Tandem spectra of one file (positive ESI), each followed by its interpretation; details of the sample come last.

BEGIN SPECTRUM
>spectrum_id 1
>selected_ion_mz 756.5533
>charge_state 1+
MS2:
86.0965 -> I=27
125.0014 -> I=41
184.0737 -> I=999 "C5H15NO4P+"
185.0765 -> I=44
756.5589 -> I=331 "precursor"
END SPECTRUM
Level 3: PC 34:3 | C42H78NO8P | [M+H]+. Only the total of carbons and double bonds is known. RT 572 s.

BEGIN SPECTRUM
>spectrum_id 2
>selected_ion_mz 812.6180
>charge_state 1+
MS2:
86.0974 -> I=51 "C5H12N+"
104.1089 -> I=23
125.0015 -> I=60
184.0738 -> I=999 "C5H15NO4P+"
185.0765 -> I=102
808.5736 -> I=22
810.5948 -> I=79
812.6163 -> I=96 "precursor"
END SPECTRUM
PC 38:3, C46H86NO8P, [M+H]+; phosphatidylcholine by its class-specific fragments. Only the total of carbons and double bonds is known. RT 574 s.

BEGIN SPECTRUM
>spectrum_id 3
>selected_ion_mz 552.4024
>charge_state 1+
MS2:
104.1070 -> I=192 "C5H14NO+"
111.0242 -> I=60
115.9613 -> I=87
117.9590 -> I=69
123.1148 -> I=82
137.1342 -> I=51
184.0734 -> I=619 "C5H15NO4P+"
186.9595 -> I=50
229.9220 -> I=140
250.0527 -> I=56
475.9423 -> I=58
526.9755 -> I=51
527.9908 -> I=186
535.1771 -> I=53
536.9993 -> I=254
537.4030 -> I=57
537.4950 -> I=96
552.4017 -> I=999 "precursor"
END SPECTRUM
Fragments are those of a lysophosphatidylcholine. Mass fits LPC 20:0, C28H58NO7P, as [M+H]+. RT 576 s.

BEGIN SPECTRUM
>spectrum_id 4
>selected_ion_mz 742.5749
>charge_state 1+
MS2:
84.0806 -> I=23
86.0954 -> I=25
124.9990 -> I=20
162.9160 -> I=21
184.0731 -> I=999 "C5H15NO4P+"
185.0783 -> I=48
213.0034 -> I=21
246.0326 -> I=21
576.9222 -> I=26
601.5289 -> I=20
742.5703 -> I=224 "precursor"
END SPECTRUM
[M+H]+ of PC O-34:3, C42H80NO7P (rule-based lipid annotation). RT 578 s.

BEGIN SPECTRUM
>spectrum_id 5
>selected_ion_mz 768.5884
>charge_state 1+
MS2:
86.0972 -> I=35
125.0005 -> I=72 "C2H6O4P+"
184.0741 -> I=999 "C5H15NO4P+"
765.5545 -> I=37
768.5927 -> I=228 "precursor"
END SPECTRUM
[M+H]+ of PC O-36:4, C44H82NO7P (rule-based lipid annotation). RT 581 s.

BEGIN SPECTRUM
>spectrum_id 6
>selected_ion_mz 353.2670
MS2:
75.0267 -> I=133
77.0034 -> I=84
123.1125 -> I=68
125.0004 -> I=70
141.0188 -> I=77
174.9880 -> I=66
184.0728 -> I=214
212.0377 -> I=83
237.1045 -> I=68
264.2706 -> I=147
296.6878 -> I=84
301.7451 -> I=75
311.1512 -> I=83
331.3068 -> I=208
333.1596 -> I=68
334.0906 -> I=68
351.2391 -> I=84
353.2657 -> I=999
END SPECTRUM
No annotation. RT 590 s.

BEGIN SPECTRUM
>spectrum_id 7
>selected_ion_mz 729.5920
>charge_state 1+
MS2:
86.0966 -> I=27
124.9990 -> I=56
184.0739 -> I=999 "C5H15NO4P+"
185.0775 -> I=59
729.5927 -> I=109 "precursor"
END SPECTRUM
Fragments are those of a sphingomyelin. Mass fits SM 36:2;O2, C41H81N2O6P, as [M+H]+. RT 594 s.

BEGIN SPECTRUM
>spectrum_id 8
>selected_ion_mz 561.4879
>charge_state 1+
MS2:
81.0699 -> I=162 "C6H9+"
83.0855 -> I=332 "C6H11+"
97.1013 -> I=492 "C7H13+"
109.1010 -> I=220 "C8H13+"
111.1169 -> I=338 "C8H15+"
125.1331 -> I=270 "C9H17+"
133.1012 -> I=133 "C10H13+"
161.1333 -> I=179 "C12H17+"
193.1598 -> I=313
211.1701 -> I=135 "C13H23O2+"
245.2269 -> I=624 "C18H29+"
263.2380 -> I=999 "C18H31O+"
264.2391 -> I=185
281.2467 -> I=203 "C18H33O2+"
543.4794 -> I=184
558.3894 -> I=200
559.3962 -> I=971
561.4895 -> I=627 "precursor"
END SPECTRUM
Composition C36H65O4+; not identified further. Class: Fatty Acyls. RT 601 s.

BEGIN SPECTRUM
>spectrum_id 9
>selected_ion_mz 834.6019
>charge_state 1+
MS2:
86.0980 -> I=44
104.1106 -> I=20
125.0007 -> I=67 "C2H6O4P+"
184.0730 -> I=999 "C5H15NO4P+"
185.0783 -> I=37
802.5446 -> I=46
803.5428 -> I=32
820.5571 -> I=43
821.5576 -> I=39
832.5737 -> I=91
834.5968 -> I=123 "precursor"
END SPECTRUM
Lipid: PC 40:6 (C48H84NO8P, [M+H]+). Only the total of carbons and double bonds is known. RT 611 s.

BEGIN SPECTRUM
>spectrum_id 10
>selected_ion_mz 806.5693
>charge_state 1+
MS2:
86.0964 -> I=38
124.9995 -> I=81 "C2H6O4P+"
184.0735 -> I=999 "C5H15NO4P+"
185.0770 -> I=45
804.5569 -> I=32
806.5692 -> I=219 "precursor"
END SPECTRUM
[M+H]+ of PC 38:6, C46H80NO8P (rule-based lipid annotation). Only the total of carbons and double bonds is known. RT 628 s.

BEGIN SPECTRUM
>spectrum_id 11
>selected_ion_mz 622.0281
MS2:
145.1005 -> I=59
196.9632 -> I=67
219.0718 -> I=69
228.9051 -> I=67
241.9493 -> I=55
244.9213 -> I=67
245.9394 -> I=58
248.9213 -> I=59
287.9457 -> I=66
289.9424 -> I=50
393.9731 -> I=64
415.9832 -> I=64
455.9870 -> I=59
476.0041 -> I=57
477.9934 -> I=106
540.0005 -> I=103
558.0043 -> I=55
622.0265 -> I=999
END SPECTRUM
Unknown. RT 634 s.

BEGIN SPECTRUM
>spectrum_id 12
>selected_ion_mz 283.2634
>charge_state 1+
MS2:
81.0700 -> I=319 "C6H9+"
83.0858 -> I=603 "C6H11+"
85.1014 -> I=277 "C6H13+ (C12H22O2 lost)"
95.0849 -> I=494 "C7H11+ (C11H24O2 lost)"
97.0993 -> I=260
109.1008 -> I=307 "C8H13+ (C10H22O2 lost)"
111.0802 -> I=360 "C7H11O+ (C11H24O lost)"
115.0770 -> I=320
125.0978 -> I=341
135.1166 -> I=374 "C10H15+ (C8H20O2 lost)"
149.1340 -> I=574
153.1279 -> I=394 "C10H17O+ (C8H18O lost)"
163.1483 -> I=394
167.1435 -> I=366 "C11H19O+ (C7H16O lost)"
177.1638 -> I=369
209.1897 -> I=250 "C14H25O+ (C4H10O lost)"
247.2420 -> I=999 "C18H31+ (2 H2O lost)"
265.2543 -> I=683
END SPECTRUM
Composition C18H35O2+; not identified further. RT 639 s.

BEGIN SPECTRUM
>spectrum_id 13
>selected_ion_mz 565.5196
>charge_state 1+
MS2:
81.0697 -> I=79 "C6H9+"
83.0856 -> I=113 "C6H11+"
85.1013 -> I=82 "C6H13+"
97.1014 -> I=110 "C7H13+"
121.1023 -> I=91
135.1169 -> I=147 "C10H15+"
149.1327 -> I=114 "C11H17+"
177.1635 -> I=78 "C13H21+"
195.1740 -> I=85 "C13H23O+"
247.2426 -> I=310 "C18H31+"
265.2531 -> I=999 "C18H33O+"
266.2575 -> I=212
283.2641 -> I=506 "C18H35O2+"
284.2664 -> I=127
529.4978 -> I=151 "C36H65O2+ (2 H2O lost)"
547.5076 -> I=106 "C36H67O3+ (H2O lost)"
562.4163 -> I=170
563.4263 -> I=280
END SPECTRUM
Composition C36H69O4+; not identified further. RT 641 s.

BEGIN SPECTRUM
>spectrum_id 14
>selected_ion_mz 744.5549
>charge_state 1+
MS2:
86.0968 -> I=37
124.9987 -> I=92
184.0732 -> I=999 "C5H15NO4P+"
185.0778 -> I=92
741.4539 -> I=23
742.5726 -> I=109
744.5551 -> I=200 "precursor"
END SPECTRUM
Composition C41H79NO8P+; not identified further. Class: Glycerophospholipids. RT 645 s.

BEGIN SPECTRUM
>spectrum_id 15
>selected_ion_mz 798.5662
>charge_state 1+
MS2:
86.0960 -> I=26
124.9994 -> I=43 "C2H6O4P+"
184.0735 -> I=999 "C5H15NO4P+"
185.0768 -> I=61
780.5547 -> I=180 "C44H79NO8P+ (H2O lost)"
781.5567 -> I=102
782.5645 -> I=39
794.6097 -> I=33
795.6169 -> I=32
END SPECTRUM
[M+H]+ of PC 36:4;O, C44H80NO9P. RT 658 s.

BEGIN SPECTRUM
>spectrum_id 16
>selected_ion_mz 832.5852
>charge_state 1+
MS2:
124.9990 -> I=60 "C2H6O4P+"
184.0734 -> I=999 "C5H15NO4P+"
185.0786 -> I=48
828.5554 -> I=25
830.4914 -> I=21
832.5810 -> I=175 "precursor"
END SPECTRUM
Fragments are those of a phosphatidylcholine. Mass fits PC 40:7, C48H82NO8P, as [M+H]+. RT 660 s.

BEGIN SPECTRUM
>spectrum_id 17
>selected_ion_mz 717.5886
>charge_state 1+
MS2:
86.0960 -> I=36
124.9984 -> I=54 "C4HN2O3+"
184.0730 -> I=999 "C5H15NO4P+"
185.0777 -> I=89
255.1672 -> I=22
495.2608 -> I=27
717.5880 -> I=103 "precursor"
END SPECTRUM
sphingomyelin; SM 35:1;O2; C40H81N2O6P; [M+H]+. RT 667 s.

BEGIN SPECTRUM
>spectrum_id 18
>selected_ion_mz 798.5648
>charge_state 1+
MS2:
124.9994 -> I=55 "C2H6O4P+"
184.0733 -> I=999 "C5H15NO4P+"
185.0761 -> I=63
780.5541 -> I=167 "C44H79NO8P+ (H2O lost)"
781.5558 -> I=82
782.5690 -> I=112
783.5742 -> I=49
796.6161 -> I=42
798.5633 -> I=24 "precursor"
END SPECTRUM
[M+H]+ of PC 36:4;O, C44H80NO9P. RT 709 s.

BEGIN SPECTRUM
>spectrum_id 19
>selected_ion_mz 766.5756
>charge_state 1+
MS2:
86.0956 -> I=23
101.0709 -> I=77
124.9994 -> I=64 "C2H6O4P+"
184.0737 -> I=999 "C5H15NO4P+"
185.0763 -> I=137
186.0791 -> I=70
762.5894 -> I=108
763.5956 -> I=67
766.5743 -> I=163 "precursor"
END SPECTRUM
Level 3: PC O-36:5 | C44H80NO7P | [M+H]+. RT 734 s.

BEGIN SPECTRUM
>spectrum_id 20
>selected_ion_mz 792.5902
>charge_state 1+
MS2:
86.0962 -> I=34
124.9997 -> I=92 "C2H6O4P+"
184.0736 -> I=999 "C5H15NO4P+"
185.0764 -> I=177
186.0776 -> I=77
788.6105 -> I=180
789.6132 -> I=89
790.6187 -> I=22
792.5956 -> I=22 "precursor"
END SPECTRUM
Level 3: PC O-38:6 | C46H82NO7P | [M+H]+. RT 750 s.

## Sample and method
Source: Homo sapiens
Mass spectrometer: maXis 4G
Preparation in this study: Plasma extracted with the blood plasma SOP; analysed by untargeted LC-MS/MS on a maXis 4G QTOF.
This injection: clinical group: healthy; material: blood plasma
Dataset: Nobel twin study blood plasma
